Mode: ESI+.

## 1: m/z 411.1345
(411.1351 100) [C17H23N4O6S+ precursor]  (288.0550 28) [C14H12N2O3S+•]  (279.0928 8)  (277.0602 10)  (240.0875 9) [C11H14NO5+]  (225.0972 10)  (224.0929 66)  (221.0321 13) [C10H7NO5+•]  (208.0975 8) [C11H14NO3+]  (206.0372 5) [C9H8N3OS+]  (205.0484 6)  (204.0438 90)  (203.0210 7)  (186.0322 13) [C6H8N3O2S+]  (156.0116 40) [C6H6NO2S+]  (134.0578 6)  (124.0864 46) [C6H10N3+]  (122.0627 10) [C4H12NOS+]  (121.0521 8)  (108.0437 52) [C6H6NO+]  (93.0564 7)  (92.0486 17) [C6H6N+]
ID: Ion C17H23N4O6S+, likely [M+H]+ of C17H22N4O6S; structure open. Elutes at 1.6 min.
Candidates for C17H22N4O6S [M+H]+, with the chance of each: Cc1cc(C)nc(NS(=O)(=O)c2ccc(NC3OCC(O)C(O)C3O)cc2)n1 (in silico) 16% | Cc1cc(C)nc(NS(=O)(=O)c2ccc(NC3OC(CO)C(O)C3O)cc2)n1 (in silico) 4% | none of these 80%

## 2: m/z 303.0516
(303.0511 100) [C15H11O7+ precursor]  (274.0477 5) [C14H10O6+•]  (257.0448 20) [C14H9O5+ (loss of CH2O2)]  (229.0495 20) [C13H9O4+ (loss of C2H2O3)]  (189.0082 6)  (167.0223 7)  (165.0172 7) [C8H5O4+]  (149.0093 6)
ID: Ion formula C15H11O7+; adduct and structure open. Elutes at 4.2 min.

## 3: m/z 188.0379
(188.0380 100) [C7H10NO3S+ precursor]  (172.0228 5)  (170.0269 71) [C7H8NO2S+ (loss of H2O)]  (167.0228 4)  (158.0303 12)  (157.0185 9) [C6H7NO2S+•]  (152.0145 11)  (146.9983 3)  (140.0159 18) [C6H6NOS+ (loss of CH4O2)]  (139.0076 7)  (131.0010 4)  (116.9632 5) [C3HO3S+ (loss of C4H9N)]  (112.0207 17) [C5H6NS+ (loss of C2H4O3)]  (111.0141 16) [C5H5NS+•]  (107.0471 5)  (85.0104 9) [C4H5S+]  (69.9859 4)
ID: Ion C7H10NO3S+, likely [M+H]+ of C7H9NO3S; structure open. Elutes at 0.6 min.
Candidates for C7H9NO3S [M+H]+, with the chance of each: 5-(2-hydroxyethyl)-4-methyl-1,3-thiazole-2-carboxylic acid, Cc1nc(C(=O)O)sc1CCO 18% | Nc1sc(CCO)cc1C(=O)O (in silico) 3% | none of these 79%

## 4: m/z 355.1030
(164.0421 8)  (163.0393 100) [C9H7O3+]  (145.0278 11) [C9H5O2+]  (135.0434 16) [C8H7O2+]  (117.0315 4)
ID: Chlorogenic Acid, C16H18O9, [M+H]+, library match (level 2). SMILES O=C(C=Cc1ccc(O)c(O)c1)OC1CC(O)(C(=O)O)CC(O)C1O Alternative with the same formula: Cryptochlorogenic acid (O=C(C=Cc1ccc(O)c(O)c1)OC1C(O)CC(O)(C(=O)O)CC1O). (Organic oxygen compounds > Organooxygen compounds). Elutes at 2.0 min.

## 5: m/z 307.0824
(289.0720 17)  (247.0606 48) [C13H11O5+ (loss of C2H4O2)]  (243.0656 15) [C14H11O4+ (loss of CH2O2 + H2O)]  (230.0556 22)  (229.0498 100) [C13H9O4+ (loss of C2H6O3)]  (225.0556 12) [C14H9O3+ (loss of CH6O4)]  (205.0503 58) [C11H9O4+]  (203.0723 10)  (201.0563 52)  (179.0704 14) [C10H11O3+]  (178.0576 12)  (177.0552 82) [C10H9O3+]  (173.0601 15) [C11H9O2+]  (165.0451 20)  (164.0428 12)  (163.0395 67) [C9H7O3+]  (161.0585 14) [C10H9O2+]  (153.0555 10)  (149.0598 21) [C9H9O2+]  (144.0470 11)  (135.0425 10)  (111.0074 51) [C5H3O3+]
ID: Ion C15H15O7+, likely [M+H]+ of C15H14O7; structure open. Elutes at 0.5 min.

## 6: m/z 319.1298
(245.0945 17)  (227.0833 38)  (216.1020 9) [C13H14NO2+]  (202.1053 7)  (201.1009 11) [C12H13N2O+]  (200.0725 7)  (187.0867 7) [C11H11N2O+]  (186.0742 10)  (185.0716 50) [C11H9N2O+]  (184.0754 16) [C12H10NO+]  (170.0604 25) [C11H8NO+]  (167.0220 12) [C7H5NO4+•]  (160.0947 10)  (159.0922 100) [C10H11N2+]  (157.0765 6) [C10H9N2+]  (156.0811 8) [C11H10N+]  (149.0115 15)  (143.0708 7) [C7H11O3+]  (142.0645 7) [C10H8N+]  (132.0802 26) [C9H10N+]  (131.0012 15)  (130.0653 19) [C9H8N+]
ID: Ion C16H19N2O5+, likely [M+H]+ of C16H18N2O5; structure open. Likely class: Carboxylic acids and derivatives. Elutes at 4.2 min.
Candidates for C16H18N2O5 [M+H]+, with the chance of each: CCOC(=O)C(Cc1c[nH]c2ccccc12)NC(=O)CC(=O)O (in silico) 19% | none of these 81%

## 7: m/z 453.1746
(453.1744 100) [C20H30NaO10+ precursor]  (409.1892 4)  (325.0967 5)  (307.0842 3)  (303.0514 2)  (292.1270 10)  (291.1215 45)  (289.0756 3)  (287.1151 5)  (281.1073 3)  (273.1123 5)  (263.0946 5)  (247.1296 4) [C13H20NaO3+]  (230.1265 2)  (229.1208 5)  (203.0539 23) [C8H11O6+]  (185.0448 2) [C8H9O5+]  (163.0410 3)
ID: Ion C20H30NaO10+, likely [M+Na]+ of C20H30O10; structure open. Elutes at 3.6 min.

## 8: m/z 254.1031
(208.0996 5)  (190.0869 65) [C11H12NO2+ (loss of CH2O2 + H2O)]  (188.0386 6)  (173.0616 17)  (172.0759 100) [C11H10NO+ (loss of CH6O4)]  (162.0930 6)  (155.0593 9)  (154.0654 27) [C11H8N+]  (146.0967 29) [C10H12N+]  (145.0653 19) [C10H9O+]  (144.0810 91) [C10H10N+]  (143.0741 5)  (135.0805 36) [C9H11O+]  (133.0642 5) [C9H9O+]  (130.0744 9)  (129.0695 93) [C10H9+]  (128.0622 29) [C10H8+•]  (118.0735 9)  (117.0692 32) [C9H9+]  (115.0546 11) [C9H7+]  (91.0527 45)  (74.0215 12)
ID: Ion C12H16NO5+, likely [M+H]+ of C12H15NO5; structure open. Elutes at 1.0 min.
Candidates for C12H15NO5 [M+H]+, with the chance of each: 4-amino-2-benzyl-2-hydroxypentanedioic acid, NC(CC(O)(Cc1ccccc1)C(=O)O)C(=O)O 30% | NC(C(=O)O)C(O)C(Cc1ccccc1)C(=O)O (in silico) 4% | 3-amino-2-hydroxy-2-(2-phenylethyl)butanedioic acid, NC(C(=O)O)C(O)(CCc1ccccc1)C(=O)O 4% | none of these 62%

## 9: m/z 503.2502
(210.1564 7)  (209.1551 47)  (207.1397 7)  (192.1478 11)  (191.1443 75)  (189.1279 8) [C13H17O+]  (173.1317 9) [C13H17+]  (165.1272 6) [C11H17O+]  (163.1489 9)  (151.1124 18) [C10H15O+]  (149.1325 32) [C11H17+]  (147.1184 5)  (138.0995 10)  (137.0957 54) [C9H13O+]  (135.0804 17) [C9H11O+]  (134.1036 7)  (133.1009 100) [C10H13+]  (133.0640 8) [C9H9O+]  (107.0837 5)
ID: Ion formula C24H39O11+; adduct and structure open. Likely class: Fatty Acyls. Elutes at 3.4 min.

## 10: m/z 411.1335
(411.1354 83) [C17H23N4O6S+ precursor]  (288.0543 30) [C11H14NO6S+]  (279.0923 6)  (277.0613 9)  (240.0883 8)  (239.0425 9)  (225.0977 13)  (224.0918 63) [C11H14NO4+]  (221.0341 28)  (208.0987 10)  (205.0491 7)  (204.0450 100)  (203.0235 14)  (186.0340 16)  (156.0112 37) [C6H6NO2S+]  (133.0495 8) [C5H9O4+]  (124.0862 42) [C6H10N3+]  (122.0615 6)  (121.0491 8) [C4H9O4+]  (108.0437 43) [C6H6NO+]  (94.0633 9)  (92.0495 12) [C6H6N+]
ID: Ion C17H23N4O6S+, likely [M+H]+ of C17H22N4O6S; structure open. Elutes at 1.6 min.
Candidates for C17H22N4O6S [M+H]+, with the chance of each: Cc1cc(C)nc(NS(=O)(=O)c2ccc(NC3OCC(O)C(O)C3O)cc2)n1 (in silico) 16% | Cc1cc(C)nc(NS(=O)(=O)c2ccc(NC3OC(CO)C(O)C3O)cc2)n1 (in silico) 4% | none of these 80%

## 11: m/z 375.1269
(375.1267 100) [C14H24NaO10+ precursor]  (241.1074 5) [C12H17O5+]  (200.0983 2)  (199.0966 17) [C10H15O4+]  (199.0732 3)  (199.0210 3) [C6H8NaO6+]  (195.0551 3)  (177.0557 8)  (173.0119 2)  (168.9802 2)  (159.1033 4)  (149.0152 3)  (145.0280 4) [C9H5O2+]
ID: Ion C14H24NaO10+, likely [M+Na]+ of C14H24O10; structure open. Elutes at 2.6 min.

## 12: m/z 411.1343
(411.1340 99) [C17H23N4O6S+ precursor]  (289.0580 6)  (288.0543 31) [C11H14NO6S+]  (279.0951 6)  (240.0880 7)  (226.1084 5)  (225.0955 11)  (224.0923 70) [C11H14NO4+]  (213.1145 6)  (208.0963 7) [C11H14NO3+]  (206.0412 6) [C5H8N3O6+]  (205.0475 6)  (204.0442 100)  (186.0334 17)  (156.0112 35) [C6H6NO2S+]  (133.0497 5)  (124.0863 57) [C6H10N3+]  (122.0612 14)  (121.0513 11) [C5H5N4+]  (108.0436 51) [C6H6NO+]  (93.0565 6)  (92.0489 14) [C6H6N+]
ID: Ion C17H23N4O6S+, likely [M+H]+ of C17H22N4O6S; structure open. Elutes at 1.7 min.
Candidates for C17H22N4O6S [M+H]+, with the chance of each: Cc1cc(C)nc(NS(=O)(=O)c2ccc(NC3OCC(O)C(O)C3O)cc2)n1 (in silico) 16% | Cc1cc(C)nc(NS(=O)(=O)c2ccc(NC3OC(CO)C(O)C3O)cc2)n1 (in silico) 4% | none of these 80%

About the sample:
Source given for the study: food metagenome
Acquired on: maXis
Study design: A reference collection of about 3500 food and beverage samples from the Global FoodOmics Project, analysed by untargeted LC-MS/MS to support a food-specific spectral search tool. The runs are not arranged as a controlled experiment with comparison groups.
Extract: ethanol
Method: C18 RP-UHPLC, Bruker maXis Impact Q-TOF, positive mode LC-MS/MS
Material: food and beverage
Project: Global Foodomics dataset 3500
Tags: food
MassIVE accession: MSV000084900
